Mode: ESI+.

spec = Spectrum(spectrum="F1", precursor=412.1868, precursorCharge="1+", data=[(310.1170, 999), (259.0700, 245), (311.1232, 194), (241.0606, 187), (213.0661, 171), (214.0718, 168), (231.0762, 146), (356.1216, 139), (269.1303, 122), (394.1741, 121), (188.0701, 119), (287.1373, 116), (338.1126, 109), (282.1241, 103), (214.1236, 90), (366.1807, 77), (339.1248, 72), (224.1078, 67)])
Fragments: 394.1741 C22H24N3O4+, 310.1170 C17H16N3O3+, 259.0700 C13H11N2O4+, 241.0606 C13H9N2O3+, 231.0762 C12H11N2O3+, 188.0701 C11H10NO2+. C22H26N3O5+; most likely C22H25N3O5 as [M+H]+. No structure assigned. RT = 3.4 min.
Candidates, with the chance of each: 12,13-dihydroxyfumitremorgin C, COc1ccc2c3c([nH]c2c1)C(C=C(C)C)N1C(=O)C2CCCN2C(=O)C1(O)C3O as [M+H]+: 23%; 12beta-hydroxyverruculogen TR-2, COc1ccc2c3c([nH]c2c1)C(CC(C)(C)O)N1C(=O)C2CCCN2C(=O)C1(O)C3O as [M+H-H2O]+: 4%; COc1ccc2c3c([nH]c2c1)C(CC(C)(C)O)N1C(=O)C2CCCN2C(=O)C1=C3O as [M+H]+ (in silico): 3%; none of these: 70%

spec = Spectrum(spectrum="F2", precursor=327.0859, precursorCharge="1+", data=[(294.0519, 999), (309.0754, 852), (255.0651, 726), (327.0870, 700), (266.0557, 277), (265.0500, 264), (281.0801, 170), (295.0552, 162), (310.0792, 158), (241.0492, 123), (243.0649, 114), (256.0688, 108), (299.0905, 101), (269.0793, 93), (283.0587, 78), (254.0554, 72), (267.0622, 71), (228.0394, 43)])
Fragment formulas: 309.0754 C18H13O5+, 299.0905 C17H15O5+, 281.0801 C17H13O4+, 255.0651 C15H11O4+, 243.0649 C14H11O4+, 241.0492 C14H9O4+. C18H15O6+; most likely C18H14O6 as [M+H]+. No structure assigned. RT = 3.5 min

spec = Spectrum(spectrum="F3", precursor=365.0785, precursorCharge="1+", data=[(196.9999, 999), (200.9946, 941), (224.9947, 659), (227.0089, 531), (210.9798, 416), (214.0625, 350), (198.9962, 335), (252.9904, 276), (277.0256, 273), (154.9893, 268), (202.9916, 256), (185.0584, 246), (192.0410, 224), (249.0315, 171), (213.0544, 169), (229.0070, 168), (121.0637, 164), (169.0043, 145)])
Assigned ions: 224.9947 C10H6ClO4+, 200.9946 C8H6ClO4+, 196.9999 C9H6ClO3+. radicicol, CC1CC2OC2C=CC=CC(=O)Cc2c(Cl)c(O)cc(O)c2C(=O)O1 or a close isomer (C18H17ClO6, [M+H]+). RT = 3.7 min.
Candidates for C18H17ClO6 [M+H]+, with the chance of each: radicicol, CC1CC2OC2C=CC=CC(=O)Cc2c(Cl)c(O)cc(O)c2C(=O)O1: 42%; CC1CC2CC(=CC=CC(=O)Cc3c(Cl)c(O)cc(O)c3C(=O)O1)O2: 6%; none of these: 52%

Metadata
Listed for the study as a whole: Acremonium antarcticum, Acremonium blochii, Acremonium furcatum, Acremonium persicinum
Acquired on: impact HD
Preparation in this study: Fungi grown on Cheerios-based medium, extracted, analysed by LC-MS/MS on a Bruker impact HD QTOF.
Study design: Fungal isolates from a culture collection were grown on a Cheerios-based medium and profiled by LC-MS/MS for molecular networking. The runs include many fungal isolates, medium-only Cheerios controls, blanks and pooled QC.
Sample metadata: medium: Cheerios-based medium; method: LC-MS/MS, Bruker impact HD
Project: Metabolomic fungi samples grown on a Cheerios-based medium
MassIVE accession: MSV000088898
